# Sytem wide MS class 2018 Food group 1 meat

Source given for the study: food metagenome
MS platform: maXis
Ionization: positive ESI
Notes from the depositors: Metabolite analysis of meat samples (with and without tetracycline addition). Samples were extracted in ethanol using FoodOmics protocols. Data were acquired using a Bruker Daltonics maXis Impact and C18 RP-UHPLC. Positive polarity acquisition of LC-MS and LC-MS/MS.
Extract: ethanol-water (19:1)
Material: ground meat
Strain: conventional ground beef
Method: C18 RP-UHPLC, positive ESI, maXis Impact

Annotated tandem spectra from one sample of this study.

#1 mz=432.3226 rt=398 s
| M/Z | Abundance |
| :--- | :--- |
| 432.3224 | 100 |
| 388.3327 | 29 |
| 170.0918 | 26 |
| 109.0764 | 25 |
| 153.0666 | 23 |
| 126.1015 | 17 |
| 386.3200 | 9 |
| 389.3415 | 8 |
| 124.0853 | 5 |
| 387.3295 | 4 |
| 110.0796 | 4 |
Likely formula C25H41N3O3 ([M+H]+, ion C25H42N3O3+). Likely class: Carboxylic acids and derivatives. Estimated probability 0.98.
Fragment ions: 432.3224 precursor; 388.3327 C24H42N3O+ (CO2 lost); 170.0918 C7H12N3O2+; 153.0666 C7H9N2O2+; 109.0764 C6H9N2+

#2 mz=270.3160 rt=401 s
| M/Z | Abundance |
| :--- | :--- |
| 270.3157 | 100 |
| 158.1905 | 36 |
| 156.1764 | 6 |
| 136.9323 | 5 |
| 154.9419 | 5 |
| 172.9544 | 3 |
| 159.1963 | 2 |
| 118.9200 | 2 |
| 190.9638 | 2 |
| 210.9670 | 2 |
Ion formula C18H40N+; adduct and structure open. Likely class: Organonitrogen compounds. Estimated probability 0.98.
Fragment ions: 270.3157 precursor; 158.1905 C10H24N+
Chance of each structure for C18H40N [M]+: 17% Dimethyldioctylammonium, CCCCCCCC[N+](C)(C)CCCCCCCC; 83% not listed

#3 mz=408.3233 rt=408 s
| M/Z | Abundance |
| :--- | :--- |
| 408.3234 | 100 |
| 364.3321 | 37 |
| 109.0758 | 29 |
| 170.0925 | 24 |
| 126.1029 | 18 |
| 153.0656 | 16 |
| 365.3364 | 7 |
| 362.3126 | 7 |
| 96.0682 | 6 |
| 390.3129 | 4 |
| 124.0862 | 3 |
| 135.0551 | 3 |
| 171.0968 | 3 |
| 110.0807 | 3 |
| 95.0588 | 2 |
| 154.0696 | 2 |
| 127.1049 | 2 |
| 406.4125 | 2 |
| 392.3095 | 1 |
Likely formula C23H41N3O3 ([M+H]+, ion C23H42N3O3+). Likely class: Carboxylic acids and derivatives. Estimated probability 0.99.
Fragment ions: 408.3234 precursor; 390.3129 C23H40N3O2+ (H2O lost); 364.3321 C22H42N3O+ (CO2 lost); 170.0925 C7H12N3O2+; 153.0656 C7H9N2O2+; 135.0551 C7H7N2O+; 126.1029 C6H12N3+; 124.0862 C6H10N3+; 109.0758 C6H9N2+
Chance of each structure for C23H41N3O3 [M+H]+: 22% CCCCCCCCCCCCCCCC(=O)NC(Cc1cncn1C)C(=O)O (in silico); 78% not listed

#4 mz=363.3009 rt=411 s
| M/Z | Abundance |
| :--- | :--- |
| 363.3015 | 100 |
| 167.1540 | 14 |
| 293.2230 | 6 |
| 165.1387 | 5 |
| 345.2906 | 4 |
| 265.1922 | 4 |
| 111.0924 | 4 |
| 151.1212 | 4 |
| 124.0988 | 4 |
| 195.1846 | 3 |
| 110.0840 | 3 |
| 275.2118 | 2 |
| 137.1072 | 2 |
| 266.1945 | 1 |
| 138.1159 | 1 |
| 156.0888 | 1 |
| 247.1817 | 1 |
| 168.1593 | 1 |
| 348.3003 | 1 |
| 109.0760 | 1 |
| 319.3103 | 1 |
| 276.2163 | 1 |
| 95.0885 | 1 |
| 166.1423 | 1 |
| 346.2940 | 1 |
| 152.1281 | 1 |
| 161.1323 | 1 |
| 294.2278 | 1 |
Ion formula C22H39N2O2+; adduct and structure open. Estimated probability 0.93.
Fragment ions: 363.3015 precursor; 345.2906 C22H37N2O+ (H2O lost); 319.3103 C21H39N2+ (CO2 lost); 293.2230 C17H29N2O2+ (C5H10 lost); 275.2118 C17H27N2O+ (C5H12O lost); 265.1922 C15H25N2O2+ (C7H14 lost); 247.1817 C15H23N2O+; 195.1846 C12H23N2+; 167.1540 C10H19N2+; 165.1387 C10H17N2+; 161.1323 C12H17+; 137.1072 C8H13N2+; 111.0924 C6H11N2+; 109.0760 C6H9N2+

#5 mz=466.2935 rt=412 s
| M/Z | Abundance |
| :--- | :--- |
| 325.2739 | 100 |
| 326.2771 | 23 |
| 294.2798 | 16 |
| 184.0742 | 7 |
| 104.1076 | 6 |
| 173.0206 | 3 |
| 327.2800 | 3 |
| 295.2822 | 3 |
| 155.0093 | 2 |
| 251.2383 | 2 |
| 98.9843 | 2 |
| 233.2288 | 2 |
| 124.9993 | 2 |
Ion formula C22H45NO7P+; adduct and structure open. Likely class: Glycerophospholipids. Estimated probability 1.00.
Fragment ions: 325.2739 C20H37O3+; 294.2798 C19H36NO+; 184.0742 C5H15NO4P+; 104.1076 C5H14NO+
